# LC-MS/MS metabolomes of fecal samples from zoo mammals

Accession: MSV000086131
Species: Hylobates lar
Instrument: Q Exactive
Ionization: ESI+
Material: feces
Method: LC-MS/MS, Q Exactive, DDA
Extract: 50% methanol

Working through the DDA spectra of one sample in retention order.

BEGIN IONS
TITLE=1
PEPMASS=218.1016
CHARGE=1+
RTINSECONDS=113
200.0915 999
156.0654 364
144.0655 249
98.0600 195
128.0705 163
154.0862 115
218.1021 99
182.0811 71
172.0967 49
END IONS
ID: Composition C9H16NO5+; not identified further. Estimated probability 0.94.
Peak formulas, by exact mass: 98.0600 C5H8NO+ (C4H8O4 lost); 128.0705 C6H10NO2+ (C3H6O3 lost); 144.0655 C6H10NO3+ (C3H6O2 lost); 154.0862 C8H12NO2+ (CH2O2 + H2O lost); 156.0654 C7H10NO3+ (C2H6O2 lost); 172.0967 C8H14NO3+ (CH2O2 lost); 182.0811 C9H12NO3+ (2 H2O lost); 200.0915 C9H14NO4+ (H2O lost); 218.1021 precursor

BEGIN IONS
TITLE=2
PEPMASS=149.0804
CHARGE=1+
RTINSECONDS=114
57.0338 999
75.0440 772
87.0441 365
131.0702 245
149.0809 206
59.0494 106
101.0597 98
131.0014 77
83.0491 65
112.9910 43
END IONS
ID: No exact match. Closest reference: Ethylene glycol diglycidyl ether, C(COCC1CO1)OCC1CO1 ([M+H]+ 175.0965), shifted by -26.0157 (-C2H2). Likely C6H12O4, observed as [M+H]+. The scaffold is a hypothesis.
Peak formulas, by exact mass: 57.0338 C3H5O+ (C3H8O3 lost); 59.0494 C3H7O+ (C3H6O3 lost); 75.0440 C3H7O2+ (C3H6O2 lost); 83.0491 C5H7O+ (CH6O3 lost); 87.0441 C4H7O2+ (C2H6O2 lost); 101.0597 C5H9O2+ (CH4O2 lost); 131.0702 C6H11O3+ (H2O lost); 149.0809 precursor

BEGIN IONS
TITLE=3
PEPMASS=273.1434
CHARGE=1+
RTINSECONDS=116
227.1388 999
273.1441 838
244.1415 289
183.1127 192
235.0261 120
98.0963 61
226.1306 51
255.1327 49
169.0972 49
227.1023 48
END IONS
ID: Ion C12H21N2O5+, likely [M+H]+ of C12H20N2O5; structure open. Likely class: Carboxylic acids and derivatives. Estimated probability 0.70.
Peak formulas, by exact mass: 98.0963 C6H12N+ (C6H9NO5 lost); 169.0972 C8H13N2O2+ (C4H8O3 lost); 183.1127 C9H15N2O2+ (C3H6O3 lost); 227.1023 C10H15N2O4+ (C2H6O lost); 227.1388 C11H19N2O3+ (CH2O2 lost); 273.1441 precursor

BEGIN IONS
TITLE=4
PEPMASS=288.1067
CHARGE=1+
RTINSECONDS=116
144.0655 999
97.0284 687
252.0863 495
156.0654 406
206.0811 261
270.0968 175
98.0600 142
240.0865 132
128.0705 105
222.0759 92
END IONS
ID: Composition C12H18NO7+; not identified further. Estimated probability 0.99.
Peak formulas, by exact mass: 97.0284 C5H5O2+ (C7H13NO5 lost); 98.0600 C5H8NO+ (C7H10O6 lost); 128.0705 C6H10NO2+ (C6H8O5 lost); 144.0655 C6H10NO3+ (C6H8O4 lost); 156.0654 C7H10NO3+ (C5H8O4 lost); 206.0811 C11H12NO3+ (CH6O4 lost); 222.0759 C11H12NO4+ (CH6O3 lost); 240.0865 C11H14NO5+ (CH4O2 lost); 252.0863 C12H14NO5+ (2 H2O lost); 270.0968 C12H16NO6+ (H2O lost)

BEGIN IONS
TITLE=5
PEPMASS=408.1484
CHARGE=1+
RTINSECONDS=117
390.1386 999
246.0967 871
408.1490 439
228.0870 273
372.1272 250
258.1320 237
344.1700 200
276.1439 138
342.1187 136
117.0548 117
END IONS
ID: Composition C16H26NO11+; not identified further. Estimated probability 0.99.
Peak formulas, by exact mass: 117.0548 C5H9O3+; 228.0870 C10H14NO5+ (C6H12O6 lost); 246.0967 C10H16NO6+ (C6H10O5 lost); 276.1439 C12H22NO6+ (C4H4O5 lost); 342.1187 C15H20NO8+ (CH6O3 lost); 390.1386 C16H24NO10+ (H2O lost); 408.1490 precursor

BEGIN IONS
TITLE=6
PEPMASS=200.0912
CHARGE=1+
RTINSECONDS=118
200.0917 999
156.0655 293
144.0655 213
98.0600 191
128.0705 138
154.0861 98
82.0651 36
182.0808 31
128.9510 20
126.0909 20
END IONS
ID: Composition C9H14NO4+; not identified further. Likely class: Carboxylic acids and derivatives. Estimated probability 0.99.
Peak formulas, by exact mass: 82.0651 C5H8N+ (C4H6O4 lost); 98.0600 C5H8NO+ (C4H6O3 lost); 126.0909 C7H12NO+ (C2H2O3 lost); 128.0705 C6H10NO2+ (C3H4O2 lost); 144.0655 C6H10NO3+ (C3H4O lost); 154.0861 C8H12NO2+ (CH2O2 lost); 156.0655 C7H10NO3+ (C2H4O lost); 182.0808 C9H12NO3+ (H2O lost); 200.0917 precursor

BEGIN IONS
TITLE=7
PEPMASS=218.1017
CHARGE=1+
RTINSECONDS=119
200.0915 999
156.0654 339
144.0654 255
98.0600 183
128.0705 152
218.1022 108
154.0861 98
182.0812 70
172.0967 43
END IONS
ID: Composition C9H16NO5+; not identified further. Estimated probability 0.94.
Peak formulas, by exact mass: 98.0600 C5H8NO+ (C4H8O4 lost); 128.0705 C6H10NO2+ (C3H6O3 lost); 144.0654 C6H10NO3+ (C3H6O2 lost); 154.0861 C8H12NO2+ (CH2O2 + H2O lost); 156.0654 C7H10NO3+ (C2H6O2 lost); 172.0967 C8H14NO3+ (CH2O2 lost); 182.0812 C9H12NO3+ (2 H2O lost); 200.0915 C9H14NO4+ (H2O lost); 218.1022 precursor

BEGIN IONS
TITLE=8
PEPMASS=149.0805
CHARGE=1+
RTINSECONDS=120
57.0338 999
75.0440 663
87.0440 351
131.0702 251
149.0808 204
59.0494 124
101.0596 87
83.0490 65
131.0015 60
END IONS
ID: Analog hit: Ethylene glycol diglycidyl ether | C(COCC1CO1)OCC1CO1 | [M+H]+ | delta -26.0157 | -C2H2. Ion C6H13O4+, neutral C6H12O4. The scaffold is a hypothesis.
Peak formulas, by exact mass: 57.0338 C3H5O+ (C3H8O3 lost); 59.0494 C3H7O+ (C3H6O3 lost); 75.0440 C3H7O2+ (C3H6O2 lost); 83.0490 C5H7O+ (CH6O3 lost); 87.0440 C4H7O2+ (C2H6O2 lost); 101.0596 C5H9O2+ (CH4O2 lost); 131.0702 C6H11O3+ (H2O lost); 149.0808 precursor

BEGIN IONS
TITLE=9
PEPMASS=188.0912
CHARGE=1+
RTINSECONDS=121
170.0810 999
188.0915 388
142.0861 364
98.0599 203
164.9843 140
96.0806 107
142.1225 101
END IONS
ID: Composition C8H14NO4+; not identified further. Estimated probability 0.99.
Peak formulas, by exact mass: 96.0806 C6H10N+ (C2H4O4 lost); 98.0599 C5H8NO+ (C3H6O3 lost); 142.0861 C7H12NO2+ (CH2O2 lost); 170.0810 C8H12NO3+ (H2O lost); 188.0915 precursor

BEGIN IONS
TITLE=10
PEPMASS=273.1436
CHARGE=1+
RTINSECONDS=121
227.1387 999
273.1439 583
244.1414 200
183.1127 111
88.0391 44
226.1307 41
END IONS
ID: Composition C12H21N2O5+; not identified further. Likely class: Carboxylic acids and derivatives. Estimated probability 0.99.
Peak formulas, by exact mass: 88.0391 C3H6NO2+ (C9H15NO3 lost); 183.1127 C9H15N2O2+ (C3H6O3 lost); 227.1387 C11H19N2O3+ (CH2O2 lost); 273.1439 precursor

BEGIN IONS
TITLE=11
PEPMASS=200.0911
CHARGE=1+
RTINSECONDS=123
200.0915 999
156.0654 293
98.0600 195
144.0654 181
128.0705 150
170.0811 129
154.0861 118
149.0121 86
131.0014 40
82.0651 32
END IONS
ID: Composition C9H14NO4+; not identified further. Likely class: Carboxylic acids and derivatives. Estimated probability 0.99.
Peak formulas, by exact mass: 82.0651 C5H8N+ (C4H6O4 lost); 98.0600 C5H8NO+ (C4H6O3 lost); 128.0705 C6H10NO2+ (C3H4O2 lost); 144.0654 C6H10NO3+ (C3H4O lost); 154.0861 C8H12NO2+ (CH2O2 lost); 156.0654 C7H10NO3+ (C2H4O lost); 170.0811 C8H12NO3+ (CH2O lost); 200.0915 precursor

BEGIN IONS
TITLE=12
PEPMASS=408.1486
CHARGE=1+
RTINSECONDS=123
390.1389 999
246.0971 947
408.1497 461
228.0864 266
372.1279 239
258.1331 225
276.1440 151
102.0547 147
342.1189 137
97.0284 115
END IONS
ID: Composition C16H26NO11+; not identified further. Estimated probability 0.99.
Peak formulas, by exact mass: 97.0284 C5H5O2+; 102.0547 C4H8NO2+; 228.0864 C10H14NO5+ (C6H12O6 lost); 246.0971 C10H16NO6+ (C6H10O5 lost); 258.1331 C12H20NO5+ (C4H6O6 lost); 276.1440 C12H22NO6+ (C4H4O5 lost); 342.1189 C15H20NO8+ (CH6O3 lost); 372.1279 C16H22NO9+ (2 H2O lost); 390.1389 C16H24NO10+ (H2O lost); 408.1497 precursor

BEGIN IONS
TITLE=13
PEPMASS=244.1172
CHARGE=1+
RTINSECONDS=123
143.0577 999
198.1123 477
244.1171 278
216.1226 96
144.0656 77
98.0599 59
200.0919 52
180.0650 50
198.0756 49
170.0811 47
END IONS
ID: Tentative composition C11H18NO5+. Likely class: Carboxylic acids and derivatives. Estimated probability 0.85.
Peak formulas, by exact mass: 98.0599 C5H8NO+ (C6H10O4 lost); 144.0656 C6H10NO3+ (C5H8O2 lost); 170.0811 C8H12NO3+ (C3H6O2 lost); 180.0650 C9H10NO3+ (C2H8O2 lost); 198.0756 C9H12NO4+ (C2H6O lost); 198.1123 C10H16NO3+ (CH2O2 lost); 200.0919 C9H14NO4+ (C2H4O lost); 216.1226 C10H18NO4+ (CO lost); 244.1171 precursor

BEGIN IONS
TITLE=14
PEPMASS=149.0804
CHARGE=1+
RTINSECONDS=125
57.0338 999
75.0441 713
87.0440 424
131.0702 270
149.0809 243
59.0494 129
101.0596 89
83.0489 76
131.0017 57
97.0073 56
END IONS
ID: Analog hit: Ethylene glycol diglycidyl ether | C(COCC1CO1)OCC1CO1 | [M+H]+ | delta -26.0157 | -C2H2. Likely C6H12O4, observed as [M+H]+. The formula is firmer than the structure.
Peak formulas, by exact mass: 57.0338 C3H5O+ (C3H8O3 lost); 59.0494 C3H7O+ (C3H6O3 lost); 75.0441 C3H7O2+ (C3H6O2 lost); 83.0489 C5H7O+ (CH6O3 lost); 87.0440 C4H7O2+ (C2H6O2 lost); 101.0596 C5H9O2+ (CH4O2 lost); 131.0702 C6H11O3+ (H2O lost); 149.0809 precursor

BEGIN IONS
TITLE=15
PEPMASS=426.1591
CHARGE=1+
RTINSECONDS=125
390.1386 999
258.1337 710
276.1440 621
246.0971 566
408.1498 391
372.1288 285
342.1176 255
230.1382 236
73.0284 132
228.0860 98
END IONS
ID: Ion C16H28NO12+, likely [M+H]+ of C16H27NO12; structure open. Estimated probability 0.92.
Peak formulas, by exact mass: 73.0284 C3H5O2+; 228.0860 C10H14NO5+ (C6H14O7 lost); 230.1382 C11H20NO4+ (C5H8O8 lost); 246.0971 C10H16NO6+ (C6H12O6 lost); 258.1337 C12H20NO5+ (C4H8O7 lost); 276.1440 C12H22NO6+ (C4H6O6 lost); 342.1176 C15H20NO8+ (CH8O4 lost); 372.1288 C16H22NO9+ (3 H2O lost); 390.1386 C16H24NO10+ (2 H2O lost); 408.1498 C16H26NO11+ (H2O lost)

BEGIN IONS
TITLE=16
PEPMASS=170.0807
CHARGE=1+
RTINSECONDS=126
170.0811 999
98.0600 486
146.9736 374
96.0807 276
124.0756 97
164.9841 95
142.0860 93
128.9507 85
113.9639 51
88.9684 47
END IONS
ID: Composition C8H12NO3+; not identified further. Another ion of the same compound would help confirm this. Estimated probability 0.97.
Peak formulas, by exact mass: 96.0807 C6H10N+ (C2H2O3 lost); 98.0600 C5H8NO+ (C3H4O2 lost); 124.0756 C7H10NO+ (CH2O2 lost); 142.0860 C7H12NO2+ (CO lost); 170.0811 precursor

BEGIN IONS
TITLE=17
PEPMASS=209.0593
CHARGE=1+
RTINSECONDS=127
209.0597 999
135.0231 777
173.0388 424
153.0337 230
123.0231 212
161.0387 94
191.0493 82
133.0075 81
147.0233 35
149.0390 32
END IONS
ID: Level 4: C14H9O2+.

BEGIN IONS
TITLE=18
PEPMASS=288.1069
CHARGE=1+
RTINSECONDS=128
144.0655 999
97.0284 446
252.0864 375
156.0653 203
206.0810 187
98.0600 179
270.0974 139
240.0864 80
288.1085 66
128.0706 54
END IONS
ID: Composition C12H18NO7+; not identified further. Estimated probability 0.99.
Peak formulas, by exact mass: 97.0284 C5H5O2+ (C7H13NO5 lost); 98.0600 C5H8NO+ (C7H10O6 lost); 128.0706 C6H10NO2+ (C6H8O5 lost); 144.0655 C6H10NO3+ (C6H8O4 lost); 156.0653 C7H10NO3+ (C5H8O4 lost); 206.0810 C11H12NO3+ (CH6O4 lost); 240.0864 C11H14NO5+ (CH4O2 lost); 252.0864 C12H14NO5+ (2 H2O lost); 270.0974 C12H16NO6+ (H2O lost); 288.1085 precursor

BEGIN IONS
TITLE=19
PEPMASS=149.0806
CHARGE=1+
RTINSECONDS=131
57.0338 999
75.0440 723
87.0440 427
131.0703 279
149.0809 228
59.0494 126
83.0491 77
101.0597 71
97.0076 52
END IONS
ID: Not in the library, but it fragments like Ethylene glycol diglycidyl ether (C(COCC1CO1)OCC1CO1) offset by -26.0157 = -C2H2. Ion C6H13O4+, neutral C6H12O4. The formula is firmer than the structure.
Peak formulas, by exact mass: 57.0338 C3H5O+ (C3H8O3 lost); 59.0494 C3H7O+ (C3H6O3 lost); 75.0440 C3H7O2+ (C3H6O2 lost); 83.0491 C5H7O+ (CH6O3 lost); 87.0440 C4H7O2+ (C2H6O2 lost); 101.0597 C5H9O2+ (CH4O2 lost); 131.0703 C6H11O3+ (H2O lost); 149.0809 precursor

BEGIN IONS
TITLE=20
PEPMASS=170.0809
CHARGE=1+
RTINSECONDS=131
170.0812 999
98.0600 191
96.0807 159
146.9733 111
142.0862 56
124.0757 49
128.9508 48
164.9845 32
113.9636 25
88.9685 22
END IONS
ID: Composition C8H12NO3+; not identified further. Another ion of the same compound would help confirm this. Estimated probability 0.95.
Peak formulas, by exact mass: 96.0807 C6H10N+ (C2H2O3 lost); 98.0600 C5H8NO+ (C3H4O2 lost); 124.0757 C7H10NO+ (CH2O2 lost); 142.0862 C7H12NO2+ (CO lost); 170.0812 precursor
